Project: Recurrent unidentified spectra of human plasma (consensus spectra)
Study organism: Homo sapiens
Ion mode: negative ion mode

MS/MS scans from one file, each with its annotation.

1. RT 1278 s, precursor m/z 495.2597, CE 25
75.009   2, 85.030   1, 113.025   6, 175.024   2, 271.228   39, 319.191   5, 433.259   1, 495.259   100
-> Ion C26H39O9-, likely [M-H]- of C26H40O9; structure open. (p = 0.72).
Possible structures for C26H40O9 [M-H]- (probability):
- Virescenoside F, C=CC1(C)CCC2C(=CCC3C2(C)CC(O)C(O)C3(C)COC2OC(C(=O)O)C(O)C(O)C2O)C1 0.39
- Virescenoside Z6, C=CC1(C)C=C2C(O)CC3C(C)(COC4OC(C(=O)O)C(O)C(O)C4O)C(O)CCC3(C)C2CC1 0.08
- CC12CCC3C4CCC(O)CC4CCC3C1CCC2C(=O)COC1OC(C(=O)O)C(O)C(O)C1O 0.06
- other 0.47
Assigned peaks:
- m/z 495.259 C26H39O9- precursor
- m/z 319.191 C19H27O4-
- m/z 271.228 C16H31O3-
- m/z 175.024 C6H7O6-
- m/z 113.025 C5H5O3-
- m/z 75.009 C2H3O3-

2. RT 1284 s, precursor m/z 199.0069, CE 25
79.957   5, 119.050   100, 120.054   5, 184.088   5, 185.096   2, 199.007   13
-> Ion C8H7O4S-, likely [M-H]- of C8H8O4S; structure open. Class: Organic sulfuric acids and derivatives. (p = 1.00).
Possible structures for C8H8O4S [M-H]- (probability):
- (3-ethenylphenyl)oxidanesulfonic acid, C=Cc1cccc(OS(=O)(=O)O)c1 0.19
- 4-vinylphenol sulfate, C=Cc1ccc(OS(=O)(=O)O)cc1 0.09
- 2-phenylethenyl hydrogen sulfate, O=S(=O)(O)OC=Cc1ccccc1 0.04
- other 0.68
Assigned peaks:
- m/z 199.007 C8H7O4S- precursor
- m/z 119.050 C8H7O- (loss of SO3)

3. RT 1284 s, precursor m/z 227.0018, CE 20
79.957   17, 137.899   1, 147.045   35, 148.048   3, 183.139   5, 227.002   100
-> Ion C9H7O5S-, likely [M-H]- of C9H8O5S; structure open. (p = 0.97).
Possible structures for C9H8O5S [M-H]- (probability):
- {4-[(1E)-3-oxoprop-1-en-1-yl]phenyl}oxidanesulfonic acid, O=CC=Cc1ccc(OS(=O)(=O)O)cc1 0.10
- other 0.90
Assigned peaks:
- m/z 227.002 C9H7O5S- precursor
- m/z 147.045 C9H7O2- (loss of SO3)

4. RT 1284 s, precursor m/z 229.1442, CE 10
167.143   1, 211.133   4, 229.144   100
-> Ion formula C12H21O4-; adduct and structure open. Possibly formed in the source. (p = 1.00).
Assigned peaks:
- m/z 229.144 C12H21O4- precursor
- m/z 211.133 C12H19O3- (loss of H2O)
- m/z 167.143 C11H19O- (loss of CH2O3)

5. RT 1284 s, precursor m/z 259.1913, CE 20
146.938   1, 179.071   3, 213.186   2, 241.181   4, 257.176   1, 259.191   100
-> Ion formula C14H27O4-; adduct and structure open. (p = 0.99).
Assigned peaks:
- m/z 259.191 C14H27O4- precursor
- m/z 241.181 C14H25O3- (loss of H2O)
- m/z 213.186 C13H25O2- (loss of CH2O2)
